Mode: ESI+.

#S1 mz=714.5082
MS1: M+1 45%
573.488 100 C37H65O4+
95.086 19 C7H11+
81.070 15 C6H9+
93.070 10 C7H9+
109.101 9 C8H13+
121.101 9
79.054 7 C6H7+
83.086 7 C6H11+
71.086 7 C5H11+
85.101 6 C6H13+
599.503 6
107.086 5 C8H11+
135.117 5 C10H15+
123.117 4
97.101 4
304.264 4
239.238 3
91.054 3
133.101 3
119.086 3
313.274 3
149.133 2
105.070 2
261.221 2
282.281 2
PE 34:3, C39H72NO8P, [M+H]+; phosphatidylethanolamine by its class-specific fragments. Elutes at 288 s. Energy setting: 30.

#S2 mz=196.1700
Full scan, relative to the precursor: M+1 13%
196.170 100 C12H22NO+ (precursor)
81.070 1 C6H9+
84.045 1 C4H6NO+
95.086 1 C7H11+
Ion formula C12H22NO+; adduct and structure open. Confidence 1.00. Elutes at 288 s. Energy setting: 30.

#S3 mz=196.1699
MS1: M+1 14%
196.170 100 C12H22NO+ (precursor)
84.044 1 C4H6NO+
81.070 1 C6H9+
95.086 1 C7H11+
Ion formula C12H22NO+; adduct and structure open. Confidence 1.00. Elutes at 286 s. Energy setting: 30.

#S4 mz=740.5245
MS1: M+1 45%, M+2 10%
599.504 100 C39H67O4+
81.070 15 C6H9+
95.086 15 C7H11+
93.070 9 C7H9+
109.101 7 C8H13+
121.102 7
79.054 7 C6H7+
107.086 6 C8H11+
135.117 6 C10H15+
83.086 6 C6H11+
123.117 4
97.101 4
91.054 3
149.133 3
105.070 2
133.101 2
119.086 2
304.265 2
265.254 2
[M+H]+ of PE 36:4, C41H74NO8P (rule-based lipid annotation). Only the total of carbons and double bonds is known. Elutes at 288 s. Energy setting: 30.

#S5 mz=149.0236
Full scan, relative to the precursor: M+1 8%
149.024 100 C8H5O3+ (precursor)
121.029 25 C7H5O2+
121.040 5
93.034 3 C6H5O+
111.044 1
112.002 1
131.965 1
Ion formula C8H5O3+; adduct and structure open. Confidence 1.00. Elutes at 289 s. Energy setting: 30.

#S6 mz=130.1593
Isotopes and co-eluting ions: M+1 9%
130.159 100 C8H20N+ (precursor)
88.112 51 C5H14N+
74.097 10 C4H12N+
86.097 1
Ion formula C8H20N+; adduct and structure open. Confidence 1.00. Elutes at 287 s. Energy setting: 30.

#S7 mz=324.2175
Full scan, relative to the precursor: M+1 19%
149.024 100 C8H5O3+
205.086 18
219.201 4
Ion formula C18H30NO4+; adduct and structure open. Possibly formed in the source. Confidence 0.98. Elutes at 288 s. Energy setting: 30.

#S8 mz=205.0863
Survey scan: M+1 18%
149.024 100 C8H5O3+
121.029 2
Ion formula C12H13O3+; adduct and structure open. Possibly formed in the source. Confidence 0.99. Elutes at 287 s. Energy setting: 30.

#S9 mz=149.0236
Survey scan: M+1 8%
149.024 100 C8H5O3+ (precursor)
121.029 24 C7H5O2+
121.040 7
93.034 3 C6H5O+
111.044 1
145.020 1
94.985 1
Ion formula C8H5O3+; adduct and structure open. Confidence 1.00. Elutes at 286 s. Energy setting: 30.

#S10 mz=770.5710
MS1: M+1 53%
184.074 100 C5H15NO4P+
198.089 15 C6H17NO4P+
100.112 10 C6H14N+
86.097 9 C5H12N+
573.489 8 C37H65O4+
770.567 5 C43H81NO8P+ (precursor)
125.000 5 C2H6O4P+
Ion formula C43H81NO8P+; adduct and structure open. Confidence 0.96. Elutes at 289 s. Energy setting: 30.

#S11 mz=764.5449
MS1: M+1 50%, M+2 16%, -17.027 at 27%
575.504 100 C37H67O4+
83.086 12 C6H11+
97.101 11 C7H13+
95.086 9 C7H11+
81.070 8 C6H9+
121.101 6
164.008 6
120.966 5
111.117 5 C8H15+
135.117 5 C10H15+
109.101 4 C8H13+
623.492 4
265.253 4
307.228 4
335.258 3
107.086 3
71.086 3
93.070 3
123.117 3
721.469 2
339.290 2
149.133 2
311.259 2
PG 34:2, C40H75O10P, [M+NH4]+; phosphatidylglycerol (or its isomer BMP) by its class-specific fragments. Elutes at 287 s. Energy setting: 30.

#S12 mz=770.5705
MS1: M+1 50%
184.074 100 C5H15NO4P+
86.097 9 C5H12N+
770.572 7 C43H81NO8P+ (precursor)
125.000 4 C2H6O4P+
Ion C43H81NO8P+, likely [M+H]+ of C43H80NO8P; structure open. Class: Glycerophospholipids. Confidence 0.98. Elutes at 286 s. Energy setting: 30.

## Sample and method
Sample origin: Arabidopsis thaliana
MS platform: Thermo Q Exactive HF hybrid Orbitrap
Sample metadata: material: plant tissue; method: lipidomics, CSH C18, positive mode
Data set: Arabidopsis Nit1 knockout metabolomics
